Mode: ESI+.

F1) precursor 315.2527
strong (>30%): 203.127 [C10H19O4+] 259.190 [C14H27O4+ (*OC(=O)CCCCCCCCC(=O)OCCCC)]
medium (5-30%): 185.117 [C10H17O3+] 241.179 [C14H25O3+ (*C(=O)CCCCCCCCC(=O)OCCCC)]
Interpretation: Neutral formula C18H34O4 ([M+H]+); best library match Dibutyl sebacate, SMILES CCCCOC(=O)CCCCCCCCC(=O)OCCCC. RT = 30.7 min

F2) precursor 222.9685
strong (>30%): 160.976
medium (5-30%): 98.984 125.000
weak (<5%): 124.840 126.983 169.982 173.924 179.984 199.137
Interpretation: Composition C4H10Cl2O4P+; not identified further. Possibly formed in the source. (p = 0.95). RT = 38.1 min

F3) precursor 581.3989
strong (>30%): 251.179 [C19H23+] 355.241 [C27H31+] 411.267 [C30H35O+] 563.387 [C40H51O2+ loss of H2O]
medium (5-30%): 277.195 [C21H25+] 329.223 383.273 [C29H35+] 425.283 [C31H37O+] 525.335 [C36H45O3+ loss of C4H8] 545.376
Interpretation: Composition C40H53O3+; not identified further. Class: Prenol lipids. (p = 0.92). RT = 32.1 min

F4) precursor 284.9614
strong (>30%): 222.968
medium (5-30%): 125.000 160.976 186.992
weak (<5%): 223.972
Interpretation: C6H12Cl3O4P, seen as [M+H]+. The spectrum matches Tris(2-chloroethyl) phosphate, ClCCOP(=O)(OCCCl)OCCCl (MSI level 2). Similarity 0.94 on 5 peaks. RT = 38.1 min

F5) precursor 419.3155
strong (>30%): 127.148 [C9H19+] 149.023 [C8H5O3+] 293.174 [C17H25O4+]
medium (5-30%): 167.034 [C8H7O4+] 250.170 252.046 256.195 275.163 [C17H23O3+] 293.095 293.114
Interpretation: Likely formula C26H42O4 ([M+H]+, ion C26H43O4+). (p = 0.94). RT = 28.7 min.
Structure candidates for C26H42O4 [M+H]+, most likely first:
25% Diisononyl phthalate, CC(C)CCCCCCOC(=O)c1ccccc1C(=O)OCCCCCCC(C)C
11% Bis(3,5,5-trimethylhexyl) phthalate, CC(CCOC(=O)c1ccccc1C(=O)OCCC(C)CC(C)(C)C)CC(C)(C)C
9% bis(3,5,5-trimethylhexyl) benzene-1,4-dicarboxylate, CC(CCOC(=O)c1ccc(C(=O)OCCC(C)CC(C)(C)C)cc1)CC(C)(C)C
4% Di(2,6-dimethyl-4-heptyl) phthalate, CC(C)CC(CC(C)C)OC(=O)c1ccccc1C(=O)OC(CC(C)C)CC(C)C
51% none of these

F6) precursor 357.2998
strong (>30%): 265.252 [C18H33O+ loss of C3H8O3] 339.289 [C21H39O3+ loss of H2O]
medium (5-30%): 247.241 [C18H31+] 283.263 [C18H35O2+ loss of C3H6O2]
Interpretation: Likely formula C21H40O4 ([M+H]+, ion C21H41O4+). (p = 0.96). RT = 31.1 min

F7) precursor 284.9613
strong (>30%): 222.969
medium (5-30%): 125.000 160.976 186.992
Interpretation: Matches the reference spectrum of Tris(2-chloroethyl) phosphate. Formula C6H12Cl3O4P, ion [M+H]+, structure O=P(OCCCl)(OCCCl)OCCCl. RT = 38.2 min

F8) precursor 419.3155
strong (>30%): 127.148 [C9H19+] 149.023 [C8H5O3+] 293.174 [C17H25O4+]
medium (5-30%): 202.822 219.024 256.192 256.234 275.164 [C17H23O3+] 293.004 391.284 [C24H39O4+ loss of C2H4]
Interpretation: Likely formula C26H42O4 ([M+H]+, ion C26H43O4+). (p = 0.94). RT = 28.7 min.
Structure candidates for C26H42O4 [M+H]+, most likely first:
25% Diisononyl phthalate, CC(C)CCCCCCOC(=O)c1ccccc1C(=O)OCCCCCCC(C)C
11% Bis(3,5,5-trimethylhexyl) phthalate, CC(CCOC(=O)c1ccccc1C(=O)OCCC(C)CC(C)(C)C)CC(C)(C)C
9% bis(3,5,5-trimethylhexyl) benzene-1,4-dicarboxylate, CC(CCOC(=O)c1ccc(C(=O)OCCC(C)CC(C)(C)C)cc1)CC(C)(C)C
4% Di(2,6-dimethyl-4-heptyl) phthalate, CC(C)CC(CC(C)C)OC(=O)c1ccccc1C(=O)OC(CC(C)C)CC(C)C
51% none of these

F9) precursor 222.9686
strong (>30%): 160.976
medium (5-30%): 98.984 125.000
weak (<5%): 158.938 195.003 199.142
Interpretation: Composition C4H10Cl2O4P+; not identified further. Possibly formed in the source. (p = 0.95). RT = 38.2 min

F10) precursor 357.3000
strong (>30%): 265.252 [C18H33O+ loss of C3H8O3] 339.289 [C21H39O3+ loss of H2O]
medium (5-30%): 247.242 [C18H31+] 283.263 [C18H35O2+ loss of C3H6O2]
Interpretation: Tentative: MG 18:1 (C21H40O4, [M+H]+). The chain is known only by its carbons and double bonds. RT = 30.9 min

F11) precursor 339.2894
strong (>30%): 247.241 [C18H31+ loss of C3H8O3] 265.252 [C18H33O+ loss of C3H6O2]
medium (5-30%): 135.117 [C10H15+] 149.132 [C11H17+] 163.148 [C12H19+] 283.262 [C18H35O2+ loss of C3H4O] 321.315
weak (<5%): 177.163 [C13H21+] 303.304 321.278
Interpretation: Composition C21H39O3+; not identified further. (p = 0.99) Co-elutes with F6, which gives this ion as a fragment: possibly formed in the source. RT = 31.0 min

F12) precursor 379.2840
strong (>30%): 269.226 [C20H29+] 287.236 [C20H31O+ loss of C3H8O3]
medium (5-30%): 203.179 [C15H23+] 361.273 [C23H37O3+ loss of H2O]
weak (<5%): 189.163 [C14H21+] 245.226 [C18H29+] 259.241 [C19H31+] 305.247 [C20H33O2+ loss of C3H6O2]
Interpretation: [M+H]+ of C23H38O4. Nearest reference: MG 20:4; the fit is partial. RT = 28.6 min

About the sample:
Sample origin: Fucus serratus
Acquired on: LTQ Orbitrap
Preparation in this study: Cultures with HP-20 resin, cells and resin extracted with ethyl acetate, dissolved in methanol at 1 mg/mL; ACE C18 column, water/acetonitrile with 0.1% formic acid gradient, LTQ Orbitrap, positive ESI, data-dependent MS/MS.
Sample metadata: material: seaweed tissue extract; extract: ethyl acetate
Title: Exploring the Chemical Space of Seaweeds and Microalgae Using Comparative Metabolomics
